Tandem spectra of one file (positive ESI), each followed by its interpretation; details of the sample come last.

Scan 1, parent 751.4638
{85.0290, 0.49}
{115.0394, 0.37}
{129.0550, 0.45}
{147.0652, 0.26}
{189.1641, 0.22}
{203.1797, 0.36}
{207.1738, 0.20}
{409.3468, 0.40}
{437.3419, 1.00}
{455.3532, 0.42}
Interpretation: Putatively alpha-Hederin (C41H66O12, [M+H]+): CC1OC(OC2C(OC3CCC4(C)C(CCC5(C)C4CC=C4C6CC(C)(C)CCC6(C(=O)O)CCC45C)C3(C)CO)OCC(O)C2O)C(O)C(O)C1O Regioisomers cannot be ruled out by MS2. Class: Lipids and lipid-like molecules > Prenol lipids. tR 6.5 min.
Peak formulas, by exact mass: 455.3532 = C30H47O3+; 437.3419 = C30H45O2+; 409.3468 = C29H45O+; 207.1738 = C14H23O+; 203.1797 = C15H23+; 189.1641 = C14H21+; 147.0652 = C6H11O4+; 129.0550 = C6H9O3+; 115.0394 = C5H7O3+; 85.0290 = C4H5O2+

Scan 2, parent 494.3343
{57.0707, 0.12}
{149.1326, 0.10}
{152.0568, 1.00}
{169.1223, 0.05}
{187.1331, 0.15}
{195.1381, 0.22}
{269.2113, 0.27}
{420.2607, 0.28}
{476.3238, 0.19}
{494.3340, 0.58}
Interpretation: Likely formula C25H43N5O5 ([M+H]+, ion C25H44N5O5+). Likely class: Imidazopyrimidines. tR 7.3 min.
Peak formulas, by exact mass: 494.3340 = C25H44N5O5+ (precursor); 476.3238 = C25H42N5O4+; 420.2607 = C21H34N5O4+; 269.2113 = C16H29O3+; 195.1381 = C12H19O2+; 187.1331 = C10H19O3+; 169.1223 = C10H17O2+; 152.0568 = C5H6N5O+; 149.1326 = C11H17+; 57.0707 = C4H9+

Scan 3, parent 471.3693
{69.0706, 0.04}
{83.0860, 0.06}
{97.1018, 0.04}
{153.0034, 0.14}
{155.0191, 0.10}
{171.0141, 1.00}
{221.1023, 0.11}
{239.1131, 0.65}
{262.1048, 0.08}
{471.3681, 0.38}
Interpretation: No confident match or formula. tR 7.6 min.

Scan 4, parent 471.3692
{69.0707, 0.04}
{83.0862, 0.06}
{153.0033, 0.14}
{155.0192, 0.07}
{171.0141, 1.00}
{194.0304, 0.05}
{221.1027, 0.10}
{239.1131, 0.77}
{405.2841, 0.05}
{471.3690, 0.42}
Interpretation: Not annotated. tR 7.5 min.

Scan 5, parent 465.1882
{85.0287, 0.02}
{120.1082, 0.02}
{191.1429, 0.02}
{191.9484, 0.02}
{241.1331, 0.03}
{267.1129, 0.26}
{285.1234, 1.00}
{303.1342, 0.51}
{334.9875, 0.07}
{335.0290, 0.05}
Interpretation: Likely formula C22H28N2O9 ([M+H]+, ion C22H29N2O9+). tR 5.6 min.
Peak formulas, by exact mass: 303.1342 = C16H19N2O4+; 285.1234 = C16H17N2O3+; 267.1129 = C16H15N2O2+

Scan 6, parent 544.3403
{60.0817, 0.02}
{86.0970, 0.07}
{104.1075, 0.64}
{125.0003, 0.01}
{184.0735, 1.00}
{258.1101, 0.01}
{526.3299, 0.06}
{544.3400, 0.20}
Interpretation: Fragments are those of a lysophosphatidylcholine. Mass fits LPC 20:4, C28H50NO7P, as [M+H]+. Double-bond position and branching are not determined. tR 7.7 min.
Peak formulas, by exact mass: 544.3400 = C28H51NO7P+ (precursor); 526.3299 = C28H49NO6P+; 184.0735 = C5H15NO4P+; 104.1075 = C5H14NO+; 86.0970 = C5H12N+

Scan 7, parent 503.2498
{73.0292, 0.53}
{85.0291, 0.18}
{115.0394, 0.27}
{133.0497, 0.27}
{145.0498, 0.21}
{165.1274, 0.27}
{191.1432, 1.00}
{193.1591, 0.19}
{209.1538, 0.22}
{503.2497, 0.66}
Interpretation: The ion is C24H39O11+. tR 5.4 min.
Peak formulas, by exact mass: 503.2497 = C24H39O11+ (precursor); 209.1538 = C13H21O2+; 193.1591 = C13H21O+; 191.1432 = C13H19O+; 165.1274 = C11H17O+; 145.0498 = C6H9O4+; 133.0497 = C5H9O4+; 115.0394 = C5H7O3+; 85.0291 = C4H5O2+; 73.0292 = C3H5O2+

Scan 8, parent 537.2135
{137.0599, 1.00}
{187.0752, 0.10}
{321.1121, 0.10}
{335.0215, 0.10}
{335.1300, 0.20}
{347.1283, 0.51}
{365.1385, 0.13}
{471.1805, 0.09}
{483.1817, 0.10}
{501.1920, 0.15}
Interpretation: Likely formula C30H32O9 ([M+H]+, ion C30H33O9+). Likely class: 2-arylbenzofuran flavonoids. tR 5.9 min.
Peak formulas, by exact mass: 501.1920 = C30H29O7+; 483.1817 = C30H27O6+; 471.1805 = C29H27O6+; 365.1385 = C22H21O5+; 347.1283 = C22H19O4+; 321.1121 = C20H17O4+; 187.0752 = C12H11O2+; 137.0599 = C8H9O2+

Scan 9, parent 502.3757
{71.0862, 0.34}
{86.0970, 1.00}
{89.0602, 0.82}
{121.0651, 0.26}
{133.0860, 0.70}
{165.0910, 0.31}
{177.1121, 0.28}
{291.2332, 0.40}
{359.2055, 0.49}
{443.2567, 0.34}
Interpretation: The ion is C27H52NO7+. tR 7.4 min.
Peak formulas, by exact mass: 165.0910 = C10H13O2+; 121.0651 = C8H9O+; 71.0862 = C5H11+

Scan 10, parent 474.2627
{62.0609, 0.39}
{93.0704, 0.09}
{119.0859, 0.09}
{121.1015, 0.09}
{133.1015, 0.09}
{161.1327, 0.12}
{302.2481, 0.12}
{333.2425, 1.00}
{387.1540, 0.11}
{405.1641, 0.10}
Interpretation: Lipid: LPE 18:4 (C23H40NO7P, [M+H]+). tR 7.4 min.
Peak formulas, by exact mass: 333.2425 = C21H33O3+; 302.2481 = C20H32NO+; 161.1327 = C12H17+; 133.1015 = C10H13+; 121.1015 = C9H13+; 119.0859 = C9H11+; 93.0704 = C7H9+; 62.0609 = C2H8NO+

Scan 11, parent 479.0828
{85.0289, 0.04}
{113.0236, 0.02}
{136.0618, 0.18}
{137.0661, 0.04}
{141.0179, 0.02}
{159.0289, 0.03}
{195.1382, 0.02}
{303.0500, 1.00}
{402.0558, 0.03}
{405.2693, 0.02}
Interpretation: C21H18O13, seen as [M+H]+. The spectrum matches Quercetin-3-O-glucuronide, O=C(O)C1OC(Oc2c(-c3ccc(O)c(O)c3)oc3cc(O)cc(O)c3c2=O)C(O)C(O)C1O (MSI level 2). A positional isomer or stereoisomer could give the same spectrum. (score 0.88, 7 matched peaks). tR 7.3 min.
Peak formulas, by exact mass: 303.0500 = C15H11O7+; 159.0289 = C6H7O5+; 141.0179 = C6H5O4+; 113.0236 = C5H5O3+; 85.0289 = C4H5O2+

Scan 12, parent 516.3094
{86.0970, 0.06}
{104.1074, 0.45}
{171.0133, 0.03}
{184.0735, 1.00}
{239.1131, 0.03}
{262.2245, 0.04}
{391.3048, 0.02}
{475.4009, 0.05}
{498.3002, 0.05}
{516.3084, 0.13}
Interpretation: lysophosphatidylcholine; LPC 18:4; C26H46NO7P; [M+H]+. tR 7.4 min.
Peak formulas, by exact mass: 516.3084 = C26H47NO7P+ (precursor); 498.3002 = C26H45NO6P+; 184.0735 = C5H15NO4P+; 104.1074 = C5H14NO+; 86.0970 = C5H12N+

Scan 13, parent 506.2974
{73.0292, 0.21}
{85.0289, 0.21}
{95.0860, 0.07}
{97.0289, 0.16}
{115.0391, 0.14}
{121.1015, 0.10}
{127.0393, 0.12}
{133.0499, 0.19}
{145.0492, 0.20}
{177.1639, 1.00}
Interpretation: Likely formula C24H40O10 ([M+NH4]+, ion C24H44NO10+). tR 6.0 min.
Peak formulas, by exact mass: 177.1639 = C13H21+; 145.0492 = C6H9O4+; 133.0499 = C5H9O4+; 127.0393 = C6H7O3+; 121.1015 = C9H13+; 115.0391 = C5H7O3+; 97.0289 = C5H5O2+; 95.0860 = C7H11+; 85.0289 = C4H5O2+; 73.0292 = C3H5O2+

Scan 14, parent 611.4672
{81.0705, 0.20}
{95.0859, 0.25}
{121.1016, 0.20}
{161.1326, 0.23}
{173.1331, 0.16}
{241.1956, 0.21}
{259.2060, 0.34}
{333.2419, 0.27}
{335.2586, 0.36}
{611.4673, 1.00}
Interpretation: The ion is C39H63O5+. tR 7.7 min.
Peak formulas, by exact mass: 611.4673 = C39H63O5+ (precursor); 335.2586 = C21H35O3+; 333.2419 = C21H33O3+; 259.2060 = C18H27O+; 241.1956 = C18H25+; 173.1331 = C13H17+; 161.1326 = C12H17+; 121.1016 = C9H13+; 95.0859 = C7H11+; 81.0705 = C6H9+

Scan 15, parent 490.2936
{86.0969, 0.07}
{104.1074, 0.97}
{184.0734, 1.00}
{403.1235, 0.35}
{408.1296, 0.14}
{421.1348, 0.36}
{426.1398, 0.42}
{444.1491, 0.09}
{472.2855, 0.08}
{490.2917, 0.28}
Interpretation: Lipid: LPC 16:3 (C24H44NO7P, [M+H]+). tR 7.2 min.
Peak formulas, by exact mass: 490.2917 = C24H45NO7P+ (precursor); 184.0734 = C5H15NO4P+; 104.1074 = C5H14NO+; 86.0969 = C5H12N+

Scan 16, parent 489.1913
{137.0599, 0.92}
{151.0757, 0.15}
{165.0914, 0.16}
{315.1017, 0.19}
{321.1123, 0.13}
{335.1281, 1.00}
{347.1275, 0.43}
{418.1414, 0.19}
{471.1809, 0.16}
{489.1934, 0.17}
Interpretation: Best ion formula, uncertain: C29H29O7+. tR 5.2 min.
Peak formulas, by exact mass: 489.1934 = C29H29O7+ (precursor); 471.1809 = C29H27O6+; 418.1414 = C25H22O6+•; 347.1275 = C22H19O4+; 335.1281 = C21H19O4+; 321.1123 = C20H17O4+; 315.1017 = C21H15O3+; 165.0914 = C10H13O2+; 151.0757 = C9H11O2+; 137.0599 = C8H9O2+

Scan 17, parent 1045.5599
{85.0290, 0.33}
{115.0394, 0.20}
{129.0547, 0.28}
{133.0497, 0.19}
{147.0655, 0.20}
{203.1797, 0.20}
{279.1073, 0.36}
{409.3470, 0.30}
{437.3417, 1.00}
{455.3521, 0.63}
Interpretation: The ion is C52H85O21+. Likely class: Prenol lipids. tR 6.5 min.
Peak formulas, by exact mass: 455.3521 = C30H47O3+; 437.3417 = C30H45O2+; 409.3470 = C29H45O+; 279.1073 = C11H19O8+; 203.1797 = C15H23+; 147.0655 = C6H11O4+; 133.0497 = C5H9O4+; 129.0547 = C6H9O3+; 115.0394 = C5H7O3+; 85.0290 = C4H5O2+

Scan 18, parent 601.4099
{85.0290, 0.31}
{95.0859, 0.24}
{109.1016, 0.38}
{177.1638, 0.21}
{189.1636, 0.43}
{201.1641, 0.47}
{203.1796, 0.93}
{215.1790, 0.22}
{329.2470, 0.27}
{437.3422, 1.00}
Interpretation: The ion is C36H57O7+. tR 7.1 min.
Peak formulas, by exact mass: 437.3422 = C30H45O2+; 329.2470 = C22H33O2+; 215.1790 = C16H23+; 203.1796 = C15H23+; 201.1641 = C15H21+; 189.1636 = C14H21+; 177.1638 = C13H21+; 109.1016 = C8H13+; 95.0859 = C7H11+; 85.0290 = C4H5O2+
Ranked candidates for C36H58O8 [M+H-H2O]+: CC1OC(OC2CCC3(C)C(CCC4(C)C3CC=C3C5CC(C)(C)CCC5(C(=O)O)CCC34C)C2(C)CO)C(O)C(O)C1O, p=9%; CC1OC(OC(=O)C23CCC(C)(C)CC2C2=CCC4C5(C)CCC(O)C(C)(CO)C5CCC4(C)C2(C)CC3)C(O)C(O)C1O (in silico), p=3%; other, p=88%

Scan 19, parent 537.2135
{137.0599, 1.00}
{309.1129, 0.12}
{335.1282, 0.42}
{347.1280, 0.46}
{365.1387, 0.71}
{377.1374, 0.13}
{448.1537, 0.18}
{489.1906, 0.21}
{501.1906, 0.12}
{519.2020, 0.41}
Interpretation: Likely formula C30H32O9 ([M+H]+, ion C30H33O9+). tR 6.5 min.
Peak formulas, by exact mass: 519.2020 = C30H31O8+; 501.1906 = C30H29O7+; 489.1906 = C29H29O7+; 448.1537 = C26H24O7+•; 365.1387 = C22H21O5+; 347.1280 = C22H19O4+; 335.1282 = C21H19O4+; 309.1129 = C19H17O4+; 137.0599 = C8H9O2+

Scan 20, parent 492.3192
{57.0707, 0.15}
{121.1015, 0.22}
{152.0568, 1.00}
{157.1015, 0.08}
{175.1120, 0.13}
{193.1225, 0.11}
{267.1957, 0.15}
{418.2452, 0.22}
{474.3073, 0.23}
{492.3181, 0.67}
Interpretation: Likely formula C25H41N5O5 ([M+H]+, ion C25H42N5O5+). tR 7.3 min.
Peak formulas, by exact mass: 492.3181 = C25H42N5O5+ (precursor); 474.3073 = C25H40N5O4+; 418.2452 = C21H32N5O4+; 267.1957 = C16H27O3+; 193.1225 = C12H17O2+; 175.1120 = C12H15O+; 157.1015 = C12H13+; 152.0568 = C5H6N5O+; 121.1015 = C9H13+; 57.0707 = C4H9+

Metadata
Source: Anemone
Acquired on: Orbitrap Fusion
Material: leaf
Setting: botanical garden, adult live plants
Study: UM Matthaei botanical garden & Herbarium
Tags: Plant peptides
